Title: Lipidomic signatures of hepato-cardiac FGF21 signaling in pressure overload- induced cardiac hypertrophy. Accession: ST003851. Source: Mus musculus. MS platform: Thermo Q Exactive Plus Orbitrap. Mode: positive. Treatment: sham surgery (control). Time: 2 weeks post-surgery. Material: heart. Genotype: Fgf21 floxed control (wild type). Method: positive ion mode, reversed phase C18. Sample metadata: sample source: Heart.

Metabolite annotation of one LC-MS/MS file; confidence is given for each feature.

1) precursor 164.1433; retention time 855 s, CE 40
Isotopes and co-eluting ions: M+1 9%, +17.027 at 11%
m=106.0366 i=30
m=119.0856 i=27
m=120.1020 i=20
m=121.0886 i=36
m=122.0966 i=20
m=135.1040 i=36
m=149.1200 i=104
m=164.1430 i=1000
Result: Ion C11H18N+, likely [M+H]+ of C11H17N; structure open. Estimated probability 0.92.
Annotated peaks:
- 119.0856 C9H11+ loss of C2H7N
- 121.0886 C8H11N+•
- 122.0966 C8H12N+ loss of C3H6
- 135.1040 C9H13N+•
- 149.1200 C10H15N+•
- 164.1430 precursor

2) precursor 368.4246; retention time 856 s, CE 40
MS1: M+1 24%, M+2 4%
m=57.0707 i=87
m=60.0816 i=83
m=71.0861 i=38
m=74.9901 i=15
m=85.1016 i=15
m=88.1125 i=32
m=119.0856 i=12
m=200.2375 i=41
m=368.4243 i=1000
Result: Composition C25H54N+; not identified further. Class: Organonitrogen compounds. Estimated probability 0.96.
Annotated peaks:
- 57.0707 C4H9+
- 60.0816 C3H10N+
- 71.0861 C5H11+
- 85.1016 C6H13+
- 88.1125 C5H14N+
- 200.2375 C13H30N+
- 368.4243 precursor

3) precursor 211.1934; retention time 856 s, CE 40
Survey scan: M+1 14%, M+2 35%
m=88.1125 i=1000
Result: No confident match or formula.

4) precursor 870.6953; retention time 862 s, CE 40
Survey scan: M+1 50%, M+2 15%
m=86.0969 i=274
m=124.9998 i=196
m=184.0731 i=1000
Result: Lipid: PC 42:2 (C50H96NO8P, [M+H]+). Only the total of carbons and double bonds is known.
Annotated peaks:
- 86.0969 C5H12N+
- 124.9998 C2H6O4P+
- 184.0731 C5H15NO4P+

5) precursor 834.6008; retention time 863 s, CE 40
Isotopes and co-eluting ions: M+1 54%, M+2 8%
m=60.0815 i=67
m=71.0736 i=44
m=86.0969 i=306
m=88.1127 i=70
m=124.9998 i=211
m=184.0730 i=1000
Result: [M+H]+ of PC 40:6, C48H84NO8P (rule-based lipid annotation). Sum composition; the individual chains are not resolved.
Annotated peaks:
- 60.0815 C3H10N+
- 86.0969 C5H12N+
- 88.1127 C5H14N+
- 124.9998 C2H6O4P+
- 184.0730 C5H15NO4P+

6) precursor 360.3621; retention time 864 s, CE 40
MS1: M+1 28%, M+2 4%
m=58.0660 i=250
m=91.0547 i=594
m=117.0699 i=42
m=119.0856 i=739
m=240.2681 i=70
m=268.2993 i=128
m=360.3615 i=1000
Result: Ion C25H46N+, likely [M]+ of C25H46N; structure open. Class: Benzene and substituted derivatives. Estimated probability 0.97.
Annotated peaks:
- 58.0660 C3H8N+
- 91.0547 C7H7+
- 117.0699 C9H9+
- 119.0856 C9H11+
- 240.2681 C16H34N+
- 268.2993 C18H38N+ loss of C7H8
- 360.3615 precursor
Ranked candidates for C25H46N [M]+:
- (4-ethylphenyl)methyl-dimethyl-tetradecylazanium, CCCCCCCCCCCCCC[N+](C)(C)Cc1ccc(CC)cc1, p=49%
- Cetalkonium, CCCCCCCCCCCCCCCC[N+](C)(C)Cc1ccccc1, p=13%
- something else, p=38%

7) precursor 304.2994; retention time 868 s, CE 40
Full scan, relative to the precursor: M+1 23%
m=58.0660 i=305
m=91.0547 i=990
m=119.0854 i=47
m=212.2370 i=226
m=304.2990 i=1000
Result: Benzododecinium, CCCCCCCCCCCC[N+](C)(C)Cc1ccccc1 or a close isomer (C21H38N, [M]+). Class: Benzene and substituted derivatives. Estimated probability 0.97.
Annotated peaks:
- 58.0660 C3H8N+
- 91.0547 C7H7+
- 119.0854 C9H11+
- 212.2370 C14H30N+ loss of C7H8
- 304.2990 precursor
Ranked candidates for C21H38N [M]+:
- Benzododecinium, CCCCCCCCCCCC[N+](C)(C)Cc1ccccc1, p=97%
- something else, p=3%

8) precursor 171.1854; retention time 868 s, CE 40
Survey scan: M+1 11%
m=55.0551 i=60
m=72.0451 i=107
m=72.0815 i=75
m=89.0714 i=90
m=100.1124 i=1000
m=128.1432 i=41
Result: Ion C10H23N2+, likely [M+H]+ of C10H22N2; structure open. Estimated probability 0.89.
Annotated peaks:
- 55.0551 C4H7+
- 72.0815 C4H10N+ loss of C6H13N
- 100.1124 C6H14N+ loss of C4H9N
- 128.1432 C8H18N+ loss of C2H5N

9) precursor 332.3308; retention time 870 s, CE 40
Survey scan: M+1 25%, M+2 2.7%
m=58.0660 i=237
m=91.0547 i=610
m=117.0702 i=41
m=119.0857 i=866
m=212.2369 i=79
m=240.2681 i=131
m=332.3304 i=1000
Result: Tentative composition C23H42N+. Estimated probability 0.79.
Annotated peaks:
- 58.0660 C3H8N+
- 91.0547 C7H7+
- 117.0702 C9H9+
- 119.0857 C9H11+
- 212.2369 C14H30N+
- 240.2681 C16H34N+ loss of C7H8
- 332.3304 precursor
Ranked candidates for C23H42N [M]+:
- dodecyl-[(4-ethylphenyl)methyl]-dimethylazanium, CCCCCCCCCCCC[N+](C)(C)Cc1ccc(CC)cc1, p=27%
- Benzyl-dimethyl-tetradecylammonium, CCCCCCCCCCCCCC[N+](C)(C)Cc1ccccc1, p=8%
- dodecyl-dimethyl-(1-phenylpropan-2-yl)azanium, CCCCCCCCCCCC[N+](C)(C)C(C)Cc1ccccc1, p=6%
- something else, p=59%

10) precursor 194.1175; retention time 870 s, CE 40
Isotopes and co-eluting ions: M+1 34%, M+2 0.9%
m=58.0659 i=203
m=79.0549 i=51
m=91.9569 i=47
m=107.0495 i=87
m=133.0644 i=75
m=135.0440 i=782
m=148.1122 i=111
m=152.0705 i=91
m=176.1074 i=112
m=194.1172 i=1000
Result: No annotation.

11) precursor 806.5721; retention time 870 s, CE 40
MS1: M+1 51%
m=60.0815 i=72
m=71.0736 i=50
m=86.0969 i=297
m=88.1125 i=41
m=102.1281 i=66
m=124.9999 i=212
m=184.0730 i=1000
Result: [M+H]+ of PC 38:6, C46H80NO8P (rule-based lipid annotation).
Annotated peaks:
- 60.0815 C3H10N+
- 86.0969 C5H12N+
- 88.1125 C5H14N+
- 102.1281 C6H16N+
- 124.9999 C2H6O4P+
- 184.0730 C5H15NO4P+

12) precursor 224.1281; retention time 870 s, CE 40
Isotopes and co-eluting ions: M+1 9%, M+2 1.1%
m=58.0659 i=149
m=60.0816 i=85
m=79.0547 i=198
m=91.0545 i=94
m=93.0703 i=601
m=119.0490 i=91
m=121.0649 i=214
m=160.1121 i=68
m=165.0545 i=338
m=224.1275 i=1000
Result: Composition C12H18NO3+; not identified further. Estimated probability 1.00.
Annotated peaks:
- 58.0659 C3H8N+
- 60.0816 C3H10N+
- 79.0547 C6H7+
- 91.0545 C7H7+
- 93.0703 C7H9+
- 119.0490 C8H7O+
- 121.0649 C8H9O+
- 160.1121 C11H14N+ loss of CH2O2 + H2O
- 165.0545 C9H9O3+ loss of C3H9N
- 224.1275 precursor
Ranked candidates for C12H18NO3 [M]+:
- tyrosine betaine, C[N+](C)(C)C(Cc1ccc(O)cc1)C(=O)O, p=10%
- C[N+](C)(C)CC(OC(=O)O)c1ccccc1 (in silico), p=5%
- something else, p=85%

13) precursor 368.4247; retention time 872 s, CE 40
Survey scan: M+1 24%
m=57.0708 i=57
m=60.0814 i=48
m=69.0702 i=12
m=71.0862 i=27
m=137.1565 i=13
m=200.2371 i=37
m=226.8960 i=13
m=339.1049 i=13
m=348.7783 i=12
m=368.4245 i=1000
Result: Composition C25H54N+; not identified further. Class: Organonitrogen compounds. Estimated probability 1.00.
Annotated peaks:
- 57.0708 C4H9+
- 60.0814 C3H10N+
- 69.0702 C5H9+
- 71.0862 C5H11+
- 200.2371 C13H30N+
- 368.4245 precursor

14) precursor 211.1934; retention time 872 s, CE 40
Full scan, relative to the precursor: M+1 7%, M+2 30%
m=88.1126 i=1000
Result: No annotation.

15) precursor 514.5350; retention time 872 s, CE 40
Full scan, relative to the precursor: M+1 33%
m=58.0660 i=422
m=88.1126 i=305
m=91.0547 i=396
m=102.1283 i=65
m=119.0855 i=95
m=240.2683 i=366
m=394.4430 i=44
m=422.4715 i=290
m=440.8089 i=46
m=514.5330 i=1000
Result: Ion C36H68N+, likely [M]+ of C36H68N; structure open. Class: Benzene and substituted derivatives. Estimated probability 0.94.
Annotated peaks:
- 58.0660 C3H8N+
- 88.1126 C5H14N+
- 91.0547 C7H7+
- 102.1283 C6H16N+
- 119.0855 C9H11+
- 240.2683 C16H34N+
- 394.4430 C27H56N+
- 422.4715 C29H60N+ loss of C7H8
- 514.5330 precursor
Ranked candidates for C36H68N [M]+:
- benzyl-methyl-di(tetradecyl)azanium, CCCCCCCCCCCCCC[N+](C)(CCCCCCCCCCCCCC)Cc1ccccc1, p=30%
- CCCCCCCCCCCCCCCCCCCCCCCCCCC[N+](C)(C)Cc1ccccc1 (in silico), p=4%
- CCCCCCCCCCCCCCC[N+](C)(CCCCCCCCCCCCC)Cc1ccccc1 (in silico), p=4%
- something else, p=62%

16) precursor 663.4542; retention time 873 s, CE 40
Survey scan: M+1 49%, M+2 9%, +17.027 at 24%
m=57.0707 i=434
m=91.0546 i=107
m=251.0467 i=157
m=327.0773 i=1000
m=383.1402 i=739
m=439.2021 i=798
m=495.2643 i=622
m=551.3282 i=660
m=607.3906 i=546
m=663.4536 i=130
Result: Not annotated.

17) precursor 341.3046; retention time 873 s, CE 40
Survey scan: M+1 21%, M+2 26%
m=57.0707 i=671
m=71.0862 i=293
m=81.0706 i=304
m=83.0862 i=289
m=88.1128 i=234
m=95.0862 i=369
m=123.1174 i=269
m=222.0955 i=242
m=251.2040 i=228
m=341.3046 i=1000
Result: Composition C21H41O3+; not identified further. May be an in-source fragment. Estimated probability 0.94.
Annotated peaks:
- 57.0707 C4H9+
- 71.0862 C5H11+
- 81.0706 C6H9+
- 83.0862 C6H11+
- 95.0862 C7H11+
- 123.1174 C9H15+
- 341.3046 precursor

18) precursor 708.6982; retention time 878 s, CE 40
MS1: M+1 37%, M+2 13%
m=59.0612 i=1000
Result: No confident match or formula.

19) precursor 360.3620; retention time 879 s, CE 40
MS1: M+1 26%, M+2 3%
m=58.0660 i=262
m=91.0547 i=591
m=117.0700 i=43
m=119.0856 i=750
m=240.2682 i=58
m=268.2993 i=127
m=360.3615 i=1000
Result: Ion C25H46N+, likely [M]+ of C25H46N; structure open. Class: Benzene and substituted derivatives. Estimated probability 0.97.
Annotated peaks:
- 58.0660 C3H8N+
- 91.0547 C7H7+
- 117.0700 C9H9+
- 119.0856 C9H11+
- 240.2682 C16H34N+
- 268.2993 C18H38N+ loss of C7H8
- 360.3615 precursor
Ranked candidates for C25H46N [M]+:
- (4-ethylphenyl)methyl-dimethyl-tetradecylazanium, CCCCCCCCCCCCCC[N+](C)(C)Cc1ccc(CC)cc1, p=49%
- Cetalkonium, CCCCCCCCCCCCCCCC[N+](C)(C)Cc1ccccc1, p=13%
- something else, p=38%

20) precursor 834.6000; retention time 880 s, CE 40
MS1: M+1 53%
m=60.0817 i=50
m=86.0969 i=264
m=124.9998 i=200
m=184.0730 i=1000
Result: Fragments are those of a phosphatidylcholine. Mass fits PC 40:6, C48H84NO8P, as [M+H]+. Only the total of carbons and double bonds is known.
Annotated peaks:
- 60.0817 C3H10N+
- 86.0969 C5H12N+
- 124.9998 C2H6O4P+
- 184.0730 C5H15NO4P+

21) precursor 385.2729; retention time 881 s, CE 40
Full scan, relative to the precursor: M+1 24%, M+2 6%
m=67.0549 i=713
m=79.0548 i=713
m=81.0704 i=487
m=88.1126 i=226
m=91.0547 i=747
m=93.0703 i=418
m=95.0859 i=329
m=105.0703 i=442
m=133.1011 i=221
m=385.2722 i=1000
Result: Composition C25H37O3+; not identified further. Estimated probability 0.99.
Annotated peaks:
- 67.0549 C5H7+
- 79.0548 C6H7+
- 81.0704 C6H9+
- 91.0547 C7H7+
- 93.0703 C7H9+
- 95.0859 C7H11+
- 105.0703 C8H9+
- 133.1011 C10H13+
- 385.2722 precursor

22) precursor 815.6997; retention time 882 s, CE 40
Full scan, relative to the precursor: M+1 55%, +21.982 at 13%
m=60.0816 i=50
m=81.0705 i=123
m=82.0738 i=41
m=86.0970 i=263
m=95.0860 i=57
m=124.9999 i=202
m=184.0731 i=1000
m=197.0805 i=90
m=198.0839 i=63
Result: Fragments are those of a sphingomyelin. Mass fits SM 42:1;O2, C47H95N2O6P, as [M+H]+. Only the total of carbons and double bonds is known.
Annotated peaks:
- 60.0816 C3H10N+
- 81.0705 C6H9+
- 86.0970 C5H12N+
- 95.0860 C7H11+
- 124.9999 C2H6O4P+
- 184.0731 C5H15NO4P+

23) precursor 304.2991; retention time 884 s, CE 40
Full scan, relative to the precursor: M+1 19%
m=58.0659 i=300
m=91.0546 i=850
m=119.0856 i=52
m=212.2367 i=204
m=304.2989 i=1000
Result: Benzododecinium, CCCCCCCCCCCC[N+](C)(C)Cc1ccccc1 or a close isomer (C21H38N, [M]+). Class: Benzene and substituted derivatives. Estimated probability 0.97.
Annotated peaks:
- 58.0659 C3H8N+
- 91.0546 C7H7+
- 119.0856 C9H11+
- 212.2367 C14H30N+ loss of C7H8
- 304.2989 precursor
Ranked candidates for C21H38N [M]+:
- Benzododecinium, CCCCCCCCCCCC[N+](C)(C)Cc1ccccc1, p=97%
- something else, p=3%

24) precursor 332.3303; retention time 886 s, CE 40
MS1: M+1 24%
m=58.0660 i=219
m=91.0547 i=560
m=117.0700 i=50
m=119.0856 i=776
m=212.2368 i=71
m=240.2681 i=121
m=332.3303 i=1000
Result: Tentative composition C23H42N+. Estimated probability 0.79.
Annotated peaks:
- 58.0660 C3H8N+
- 91.0547 C7H7+
- 117.0700 C9H9+
- 119.0856 C9H11+
- 212.2368 C14H30N+
- 240.2681 C16H34N+ loss of C7H8
- 332.3303 precursor

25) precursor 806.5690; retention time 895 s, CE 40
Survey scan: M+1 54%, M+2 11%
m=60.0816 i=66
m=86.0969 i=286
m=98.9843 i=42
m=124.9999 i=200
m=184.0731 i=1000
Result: Lipid: PC 38:6 (C46H80NO8P, [M+H]+). Only the total of carbons and double bonds is known.
Annotated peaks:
- 60.0816 C3H10N+
- 86.0969 C5H12N+
- 98.9843 H4O4P+
- 124.9999 C2H6O4P+
- 184.0731 C5H15NO4P+

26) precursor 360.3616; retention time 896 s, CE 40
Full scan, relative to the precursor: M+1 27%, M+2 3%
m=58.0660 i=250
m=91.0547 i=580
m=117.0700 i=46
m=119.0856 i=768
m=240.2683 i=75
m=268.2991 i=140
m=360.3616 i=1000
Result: Ion C25H46N+, likely [M]+ of C25H46N; structure open. Class: Benzene and substituted derivatives. Estimated probability 0.97.
Annotated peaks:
- 58.0660 C3H8N+
- 91.0547 C7H7+
- 117.0700 C9H9+
- 119.0856 C9H11+
- 240.2683 C16H34N+
- 360.3616 precursor
Ranked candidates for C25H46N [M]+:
- (4-ethylphenyl)methyl-dimethyl-tetradecylazanium, CCCCCCCCCCCCCC[N+](C)(C)Cc1ccc(CC)cc1, p=49%
- Cetalkonium, CCCCCCCCCCCCCCCC[N+](C)(C)Cc1ccccc1, p=13%
- something else, p=38%

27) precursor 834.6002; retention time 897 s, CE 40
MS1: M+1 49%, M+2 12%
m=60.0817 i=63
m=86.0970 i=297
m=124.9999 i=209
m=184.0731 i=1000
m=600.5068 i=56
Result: Level 3: PC 40:6 | C48H84NO8P | [M+H]+. Only the total of carbons and double bonds is known.
Annotated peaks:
- 60.0817 C3H10N+
- 86.0970 C5H12N+
- 124.9999 C2H6O4P+
- 184.0731 C5H15NO4P+

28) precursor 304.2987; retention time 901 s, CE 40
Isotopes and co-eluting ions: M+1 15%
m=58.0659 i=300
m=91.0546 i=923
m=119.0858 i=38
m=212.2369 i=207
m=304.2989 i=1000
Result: Benzododecinium, CCCCCCCCCCCC[N+](C)(C)Cc1ccccc1 or a close isomer (C21H38N, [M]+). Class: Benzene and substituted derivatives. Estimated probability 0.97.
Annotated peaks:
- 58.0659 C3H8N+
- 91.0546 C7H7+
- 119.0858 C9H11+
- 212.2369 C14H30N+ loss of C7H8
- 304.2989 precursor
Ranked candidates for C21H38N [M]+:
- Benzododecinium, CCCCCCCCCCCC[N+](C)(C)Cc1ccccc1, p=97%
- something else, p=3%

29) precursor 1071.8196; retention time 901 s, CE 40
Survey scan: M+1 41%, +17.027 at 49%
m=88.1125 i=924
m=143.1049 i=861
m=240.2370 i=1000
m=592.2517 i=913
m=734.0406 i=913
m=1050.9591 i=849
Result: No confident match or formula.

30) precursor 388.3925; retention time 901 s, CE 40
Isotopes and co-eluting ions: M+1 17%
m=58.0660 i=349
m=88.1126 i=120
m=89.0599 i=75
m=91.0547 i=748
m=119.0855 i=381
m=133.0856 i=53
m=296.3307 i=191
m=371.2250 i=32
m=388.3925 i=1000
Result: Composition C27H50N+; not identified further. Class: Benzene and substituted derivatives. Estimated probability 1.00.
Annotated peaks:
- 58.0660 C3H8N+
- 88.1126 C5H14N+
- 91.0547 C7H7+
- 119.0855 C9H11+
- 296.3307 C20H42N+ loss of C7H8
- 388.3925 precursor

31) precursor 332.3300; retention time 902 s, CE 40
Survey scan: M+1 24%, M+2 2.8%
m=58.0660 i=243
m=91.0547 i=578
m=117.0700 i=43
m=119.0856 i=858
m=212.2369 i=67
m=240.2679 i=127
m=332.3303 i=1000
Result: Tentative composition C23H42N+. Estimated probability 0.79.
Annotated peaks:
- 58.0660 C3H8N+
- 91.0547 C7H7+
- 117.0700 C9H9+
- 119.0856 C9H11+
- 212.2369 C14H30N+
- 240.2679 C16H34N+ loss of C7H8
- 332.3303 precursor
Ranked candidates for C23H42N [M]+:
- dodecyl-[(4-ethylphenyl)methyl]-dimethylazanium, CCCCCCCCCCCC[N+](C)(C)Cc1ccc(CC)cc1, p=27%
- Benzyl-dimethyl-tetradecylammonium, CCCCCCCCCCCCCC[N+](C)(C)Cc1ccccc1, p=8%
- dodecyl-dimethyl-(1-phenylpropan-2-yl)azanium, CCCCCCCCCCCC[N+](C)(C)C(C)Cc1ccccc1, p=6%
- something else, p=59%

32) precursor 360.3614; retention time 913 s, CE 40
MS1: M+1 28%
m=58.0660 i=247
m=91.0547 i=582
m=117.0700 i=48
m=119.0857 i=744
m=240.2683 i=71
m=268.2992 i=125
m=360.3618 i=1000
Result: Ion C25H46N+, likely [M]+ of C25H46N; structure open. Class: Benzene and substituted derivatives. Estimated probability 0.97.
Annotated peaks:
- 58.0660 C3H8N+
- 91.0547 C7H7+
- 117.0700 C9H9+
- 119.0857 C9H11+
- 240.2683 C16H34N+
- 268.2992 C18H38N+ loss of C7H8
- 360.3618 precursor
Ranked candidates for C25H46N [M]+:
- (4-ethylphenyl)methyl-dimethyl-tetradecylazanium, CCCCCCCCCCCCCC[N+](C)(C)Cc1ccc(CC)cc1, p=49%
- Cetalkonium, CCCCCCCCCCCCCCCC[N+](C)(C)Cc1ccccc1, p=13%
- something else, p=38%

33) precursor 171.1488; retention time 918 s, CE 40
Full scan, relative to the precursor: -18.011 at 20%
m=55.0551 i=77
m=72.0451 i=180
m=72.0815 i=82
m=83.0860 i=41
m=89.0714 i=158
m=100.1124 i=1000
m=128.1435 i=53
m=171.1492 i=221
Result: Ion C9H19N2O+, likely [M+H]+ of C9H18N2O; structure open. Estimated probability 0.93.
Annotated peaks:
- 55.0551 C4H7+
- 72.0451 C3H6NO+ loss of C6H13N
- 72.0815 C4H10N+ loss of C5H9NO
- 83.0860 C6H11+ loss of C3H8N2O
- 89.0714 C3H9N2O+ loss of C6H10
- 100.1124 C6H14N+ loss of C3H5NO
- 128.1435 C8H18N+ loss of HNCO
- 171.1492 precursor
Ranked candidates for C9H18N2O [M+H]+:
- 3-amino-N-cyclohexylpropanamide, NCCC(=O)NC1CCCCC1, p=4%
- 1-Cyclohexyl-3-ethylurea, CCNC(=O)NC1CCCCC1, p=4%
- 2-amino-N-cyclohexylpropanamide, CC(N)C(=O)NC1CCCCC1, p=3%
- something else, p=89%

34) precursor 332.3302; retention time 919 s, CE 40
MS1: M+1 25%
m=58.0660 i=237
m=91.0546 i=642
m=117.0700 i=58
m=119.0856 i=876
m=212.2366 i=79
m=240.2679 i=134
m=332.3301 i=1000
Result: Tentative composition C23H42N+. Estimated probability 0.79.
Annotated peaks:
- 58.0660 C3H8N+
- 91.0546 C7H7+
- 117.0700 C9H9+
- 119.0856 C9H11+
- 240.2679 C16H34N+ loss of C7H8
- 332.3301 precursor

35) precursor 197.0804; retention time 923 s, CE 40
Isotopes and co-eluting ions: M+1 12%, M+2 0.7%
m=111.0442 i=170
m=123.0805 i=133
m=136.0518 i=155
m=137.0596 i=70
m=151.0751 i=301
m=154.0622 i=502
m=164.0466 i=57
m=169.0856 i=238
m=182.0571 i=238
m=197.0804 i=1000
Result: Composition C10H13O4+; not identified further. Estimated probability 1.00.
Annotated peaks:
- 111.0442 C6H7O2+ loss of C4H6O2
- 123.0805 C8H11O+ loss of C2H2O3
- 136.0518 C8H8O2+•
- 137.0596 C8H9O2+ loss of C2H4O2
- 151.0751 C9H11O2+ loss of CH2O2
- 154.0622 C8H10O3+•
- 164.0466 C9H8O3+•
- 169.0856 C9H13O3+ loss of CO
- 182.0571 C9H10O4+•
- 197.0804 precursor

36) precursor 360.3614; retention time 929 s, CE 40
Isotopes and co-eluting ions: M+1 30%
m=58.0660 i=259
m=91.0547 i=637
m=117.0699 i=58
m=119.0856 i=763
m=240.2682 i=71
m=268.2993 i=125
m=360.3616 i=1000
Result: Composition C25H46N+; not identified further. Class: Benzene and substituted derivatives. Estimated probability 1.00.
Annotated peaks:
- 58.0660 C3H8N+
- 91.0547 C7H7+
- 117.0699 C9H9+
- 119.0856 C9H11+
- 240.2682 C16H34N+
- 268.2993 C18H38N+ loss of C7H8
- 360.3616 precursor

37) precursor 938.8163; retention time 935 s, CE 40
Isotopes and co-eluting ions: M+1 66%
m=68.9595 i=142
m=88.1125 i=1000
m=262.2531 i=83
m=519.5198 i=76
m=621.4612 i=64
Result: Composition C60H108NO6+; not identified further. Estimated probability 0.94.
Annotated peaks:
- 262.2531 C18H32N+

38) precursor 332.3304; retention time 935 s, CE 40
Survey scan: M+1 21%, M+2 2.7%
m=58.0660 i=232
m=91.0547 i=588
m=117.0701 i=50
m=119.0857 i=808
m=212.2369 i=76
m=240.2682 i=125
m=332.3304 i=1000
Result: Tentative composition C23H42N+. Estimated probability 0.79.
Annotated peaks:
- 58.0660 C3H8N+
- 91.0547 C7H7+
- 117.0701 C9H9+
- 119.0857 C9H11+
- 212.2369 C14H30N+
- 240.2682 C16H34N+ loss of C7H8
- 332.3304 precursor
Ranked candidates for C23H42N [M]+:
- dodecyl-[(4-ethylphenyl)methyl]-dimethylazanium, CCCCCCCCCCCC[N+](C)(C)Cc1ccc(CC)cc1, p=27%
- Benzyl-dimethyl-tetradecylammonium, CCCCCCCCCCCCCC[N+](C)(C)Cc1ccccc1, p=8%
- dodecyl-dimethyl-(1-phenylpropan-2-yl)azanium, CCCCCCCCCCCC[N+](C)(C)C(C)Cc1ccccc1, p=6%
- something else, p=59%
